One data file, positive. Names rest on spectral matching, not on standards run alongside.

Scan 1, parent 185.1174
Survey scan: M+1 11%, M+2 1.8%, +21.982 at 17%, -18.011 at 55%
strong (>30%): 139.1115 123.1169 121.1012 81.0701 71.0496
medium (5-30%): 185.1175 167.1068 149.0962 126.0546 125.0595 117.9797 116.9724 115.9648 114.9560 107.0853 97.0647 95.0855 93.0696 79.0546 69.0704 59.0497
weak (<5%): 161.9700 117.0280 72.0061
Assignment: The ion is C10H17O3+. Confidence 1.00. It comes off at 6.3 min. Energy setting: 30.

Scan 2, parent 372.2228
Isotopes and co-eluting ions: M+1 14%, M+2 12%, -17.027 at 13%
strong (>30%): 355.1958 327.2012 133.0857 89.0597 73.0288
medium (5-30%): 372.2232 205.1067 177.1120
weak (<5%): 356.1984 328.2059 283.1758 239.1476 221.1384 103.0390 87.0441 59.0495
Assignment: C15H34NO9+; most likely C15H30O9 as [M+NH4]+. No structure assigned. Class: Carboxylic acids and derivatives. Confidence 0.98. It comes off at 6.4 min. Energy setting: 30.
Possible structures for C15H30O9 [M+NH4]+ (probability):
- O=COCCOCCOCCOCCOCCOCCOCCO (in silico) (0.22)
- O=C(O)CCOCCOCCOCCOCCOCCOCCO (0.05)
- other (0.73)

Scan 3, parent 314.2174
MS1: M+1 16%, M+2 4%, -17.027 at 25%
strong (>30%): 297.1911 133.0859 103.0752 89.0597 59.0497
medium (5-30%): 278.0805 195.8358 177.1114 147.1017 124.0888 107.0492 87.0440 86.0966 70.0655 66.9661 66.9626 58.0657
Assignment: Assigned ions: 297.1911 C13H29O7+, 103.0752 C5H11O2+, 59.0497 C3H7O+. The ion is C13H32NO7+. Class: Organooxygen compounds. Confidence 1.00. It comes off at 6.0 min. Energy setting: 30.

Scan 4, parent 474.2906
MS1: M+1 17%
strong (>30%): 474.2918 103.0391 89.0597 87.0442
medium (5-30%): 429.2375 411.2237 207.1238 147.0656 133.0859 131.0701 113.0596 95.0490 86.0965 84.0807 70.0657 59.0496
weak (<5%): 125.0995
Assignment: Main product ions: 103.0391 C4H7O3+, 87.0442 C4H7O2+. C20H44NO11+; most likely C20H40O11 as [M+NH4]+. No structure assigned. Confidence 0.93. It comes off at 6.2 min. Energy setting: 30.
Possible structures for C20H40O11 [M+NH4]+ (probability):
- CCOC(=O)COCCOCCOCCOCCOCCOCCOCCOCCO (in silico) (0.11)
- COC(=O)CCOCCOCCOCCOCCOCCOCCOCCOCCO (0.04)
- other (0.85)

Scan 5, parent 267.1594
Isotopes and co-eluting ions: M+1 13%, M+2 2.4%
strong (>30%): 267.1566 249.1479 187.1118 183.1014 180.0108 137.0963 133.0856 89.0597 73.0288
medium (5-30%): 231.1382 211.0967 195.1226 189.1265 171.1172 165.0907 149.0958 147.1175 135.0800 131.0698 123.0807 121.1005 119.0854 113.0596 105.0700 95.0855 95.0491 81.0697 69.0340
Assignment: Main product ions: 187.1118 C13H15O+, 183.1014 C10H15O3+, 73.0288 C3H5O2+. The ion is C15H23O4+. Confidence 0.98. It comes off at 6.2 min. Energy setting: 30.

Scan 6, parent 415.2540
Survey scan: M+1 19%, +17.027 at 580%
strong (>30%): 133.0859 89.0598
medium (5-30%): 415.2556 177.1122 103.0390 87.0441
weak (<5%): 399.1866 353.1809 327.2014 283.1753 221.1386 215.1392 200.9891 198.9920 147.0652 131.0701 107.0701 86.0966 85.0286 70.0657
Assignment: Assigned ions: 177.1122 C8H17O4+, 89.0598 C4H9O2+. C18H38O10, [M+H]+: Nonaethylene glycol or an isomer (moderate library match). OCCOCCOCCOCCOCCOCCOCCOCCOCCO. Belongs to Organic oxygen compounds > Organooxygen compounds. It comes off at 6.1 min. Energy setting: 30.

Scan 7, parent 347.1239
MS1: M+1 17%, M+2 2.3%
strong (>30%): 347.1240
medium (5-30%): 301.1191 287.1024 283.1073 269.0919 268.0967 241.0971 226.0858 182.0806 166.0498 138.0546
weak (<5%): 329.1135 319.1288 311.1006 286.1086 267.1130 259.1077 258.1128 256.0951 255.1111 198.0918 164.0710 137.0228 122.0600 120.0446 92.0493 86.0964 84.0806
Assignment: Peaks explained: 287.1024 C15H15N2O4+, 241.0971 C14H13N2O2+, 226.0858 C14H12NO2+. The ion is C17H19N2O6+. Confidence 1.00. It comes off at 6.3 min. Energy setting: 30.

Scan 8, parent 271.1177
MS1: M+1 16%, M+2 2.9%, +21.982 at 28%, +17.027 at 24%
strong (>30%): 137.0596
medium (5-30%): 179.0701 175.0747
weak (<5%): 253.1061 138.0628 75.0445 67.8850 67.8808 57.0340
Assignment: Fragment formulas: 179.0701 C10H11O3+, 175.0747 C11H11O2+, 137.0596 C8H9O2+. C13H19O6+; most likely C13H18O6 as [M+H]+. No structure assigned. Confidence 0.98. It comes off at 6.1 min. Energy setting: 30.
Possible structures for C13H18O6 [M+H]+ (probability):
- COc1cc(CCC(=O)OCC(O)CO)ccc1O (in silico) (0.10)
- COc1ccc(CCC(=O)OCC(O)CO)cc1O (in silico) (0.03)
- COc1cc(CCC(=O)OC(CO)CO)ccc1O (in silico) (0.03)
- other (0.84)

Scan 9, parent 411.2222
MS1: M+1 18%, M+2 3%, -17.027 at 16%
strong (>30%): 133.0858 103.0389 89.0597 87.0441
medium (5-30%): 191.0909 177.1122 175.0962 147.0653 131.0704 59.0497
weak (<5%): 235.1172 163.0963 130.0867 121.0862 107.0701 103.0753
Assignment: Main product ions: 103.0389 C4H7O3+, 89.0597 C4H9O2+. The ion is C18H35O10+. Confidence 0.99. It comes off at 6.2 min. Energy setting: 30.

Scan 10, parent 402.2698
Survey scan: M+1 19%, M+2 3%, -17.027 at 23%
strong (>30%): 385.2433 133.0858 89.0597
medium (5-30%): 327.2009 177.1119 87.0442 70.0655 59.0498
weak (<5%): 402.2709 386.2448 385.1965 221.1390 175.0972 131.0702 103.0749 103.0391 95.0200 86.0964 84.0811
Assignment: Fragments: 385.2433 C17H37O9+, 327.2009 C14H31O8+, 177.1119 C8H17O4+, 89.0597 C4H9O2+, 87.0442 C4H7O2+, 59.0498 C3H7O+. C17H40NO9+; most likely C17H36O9 as [M+NH4]+. No structure assigned. Class: Organooxygen compounds. Confidence 0.94. It comes off at 6.4 min. Energy setting: 30.
Possible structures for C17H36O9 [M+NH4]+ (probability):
- COCCOCCOCCOCCOCCOCCOCCOCCO (0.23)
- OCCOCCOCCOCCCOCCOCCOCCOCCO (in silico) (0.06)
- OCCOCCOCCCOCCOCCOCCOCCOCCO (in silico) (0.03)
- other (0.68)

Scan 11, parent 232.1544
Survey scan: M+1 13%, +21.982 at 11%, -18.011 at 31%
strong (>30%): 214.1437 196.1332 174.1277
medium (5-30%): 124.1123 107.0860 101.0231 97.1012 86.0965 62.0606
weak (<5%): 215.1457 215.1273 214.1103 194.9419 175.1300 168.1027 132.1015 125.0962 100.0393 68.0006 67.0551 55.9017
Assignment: Assigned ions: 214.1437 C11H20NO3+, 196.1332 C11H18NO2+, 101.0231 C4H5O3+, 97.1012 C7H13+, 86.0965 C5H12N+, 62.0606 C2H8NO+. The ion is C11H22NO4+. Confidence 0.99. It comes off at 6.4 min. Energy setting: 30.

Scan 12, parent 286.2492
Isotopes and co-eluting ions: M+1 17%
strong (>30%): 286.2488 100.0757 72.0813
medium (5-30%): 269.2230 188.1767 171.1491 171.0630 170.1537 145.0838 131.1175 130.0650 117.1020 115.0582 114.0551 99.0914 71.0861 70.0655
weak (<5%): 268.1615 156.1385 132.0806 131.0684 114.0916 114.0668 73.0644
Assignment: Fragment formulas: 100.0757 C5H10NO+, 72.0813 C4H10N+, 70.0655 C4H8N+. Formula C15H31N3O2 ([M+H]+), rings plus double bonds: 2. No structure assigned. It comes off at 6.2 min. Energy setting: 30.

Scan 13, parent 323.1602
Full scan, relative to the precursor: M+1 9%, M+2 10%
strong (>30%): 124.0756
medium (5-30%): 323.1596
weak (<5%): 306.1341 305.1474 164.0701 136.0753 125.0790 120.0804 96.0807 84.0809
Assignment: The ion is C16H23N2O5+. Confidence 0.98. It comes off at 6.3 min. Energy setting: 30.

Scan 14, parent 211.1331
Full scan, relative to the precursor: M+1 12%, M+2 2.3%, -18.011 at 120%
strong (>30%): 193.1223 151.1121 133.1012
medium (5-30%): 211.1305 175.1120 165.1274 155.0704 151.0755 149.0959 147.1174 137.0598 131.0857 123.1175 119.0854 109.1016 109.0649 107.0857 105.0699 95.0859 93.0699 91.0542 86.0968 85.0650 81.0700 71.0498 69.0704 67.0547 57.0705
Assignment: Losses: H2O (water) to 193.1223, C2H4O2 (acetic acid) to 151.1121. Putatively Jasmonic acid (C12H18O3, [M+H]+): C(=O)(O)CC1CCC(=O)C1CC=CCC. It comes off at 6.2 min. Energy setting: 30.

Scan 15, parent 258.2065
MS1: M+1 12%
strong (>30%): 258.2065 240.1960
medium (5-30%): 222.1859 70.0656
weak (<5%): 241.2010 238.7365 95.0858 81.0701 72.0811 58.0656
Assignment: Main product ions: 240.1960 C14H26NO2+, 222.1859 C14H24NO+. C14H28NO3+; most likely C14H27NO3 as [M+H]+. No structure assigned. Confidence 0.95. It comes off at 6.4 min. Energy setting: 30.
Possible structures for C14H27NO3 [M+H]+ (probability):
- CC1NC(CCCCCCCC(=O)O)CCC1O (0.21)
- other (0.79)

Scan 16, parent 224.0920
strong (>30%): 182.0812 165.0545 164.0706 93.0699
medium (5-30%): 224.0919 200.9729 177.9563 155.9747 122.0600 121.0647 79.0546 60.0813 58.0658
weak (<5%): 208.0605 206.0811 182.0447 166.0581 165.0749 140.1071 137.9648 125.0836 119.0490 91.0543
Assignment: Fragment formulas: 182.0812 C9H12NO3+, 165.0545 C9H9O3+, 164.0706 C9H10NO2+. The ion is C11H14NO4+. Confidence 0.97. It comes off at 6.0 min. Energy setting: 30.

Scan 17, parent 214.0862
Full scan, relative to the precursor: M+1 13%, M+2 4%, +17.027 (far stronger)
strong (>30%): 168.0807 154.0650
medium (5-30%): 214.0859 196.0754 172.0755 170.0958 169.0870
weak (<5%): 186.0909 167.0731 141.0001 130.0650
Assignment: Fragment formulas: 196.0754 C13H10NO+, 172.0755 C11H10NO+, 170.0958 C12H12N+, 168.0807 C12H10N+, 154.0650 C11H8N+. The ion is C13H12NO2+. Confidence 1.00. It comes off at 6.0 min. Energy setting: 30.

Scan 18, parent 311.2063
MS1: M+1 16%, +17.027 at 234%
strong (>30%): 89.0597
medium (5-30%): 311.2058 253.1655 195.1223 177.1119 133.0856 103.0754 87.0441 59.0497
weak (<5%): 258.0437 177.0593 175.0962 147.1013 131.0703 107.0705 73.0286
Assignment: Fragment formulas: 89.0597 C4H9O2+, 59.0497 C3H7O+. The ion is C14H31O7+. Confidence 1.00. It comes off at 6.4 min. Energy setting: 30.

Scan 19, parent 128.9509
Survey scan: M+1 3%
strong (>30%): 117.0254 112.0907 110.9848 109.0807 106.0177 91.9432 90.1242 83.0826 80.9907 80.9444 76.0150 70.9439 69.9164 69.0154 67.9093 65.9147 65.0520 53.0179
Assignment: Unknown. It comes off at 6.1 min. Energy setting: 30.

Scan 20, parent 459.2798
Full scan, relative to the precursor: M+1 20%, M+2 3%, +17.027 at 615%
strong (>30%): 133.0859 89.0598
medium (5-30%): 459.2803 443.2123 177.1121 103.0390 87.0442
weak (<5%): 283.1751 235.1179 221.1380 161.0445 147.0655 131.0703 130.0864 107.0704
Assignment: C20H42O11, [M+H]+: decaethylene glycol or an isomer (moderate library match). OCCOCCOCCOCCOCCOCCOCCOCCOCCOCCO. It comes off at 6.4 min. Energy setting: 30.

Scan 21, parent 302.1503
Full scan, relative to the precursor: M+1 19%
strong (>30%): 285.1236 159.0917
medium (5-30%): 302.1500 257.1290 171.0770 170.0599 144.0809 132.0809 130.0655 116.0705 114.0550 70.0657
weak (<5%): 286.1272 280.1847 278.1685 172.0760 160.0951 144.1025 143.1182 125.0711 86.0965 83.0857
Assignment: Losses: H3N (ammonia) to 285.1236. Characteristic ions: 159.0917 tryptophan immonium. C16H19N3O3, [M+H]+: trp-pro or an isomer (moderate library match). NC(Cc1c[nH]c2ccccc12)C(=O)N1CCCC1C(=O)O. (Carboxylic acids and derivatives). It comes off at 6.1 min. Energy setting: 30.

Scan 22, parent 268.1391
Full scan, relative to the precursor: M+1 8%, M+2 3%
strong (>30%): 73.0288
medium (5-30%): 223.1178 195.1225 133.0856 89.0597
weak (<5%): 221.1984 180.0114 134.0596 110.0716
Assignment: Main product ions: 195.1225 C8H19O5+, 73.0288 C3H5O2+. The ion is C10H22NO7+. Class: Carboxylic acids and derivatives. Confidence 0.99. It comes off at 6.3 min. Energy setting: 30.

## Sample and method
Instrument: Thermo Scientific Q Exactive Plus
MassIVE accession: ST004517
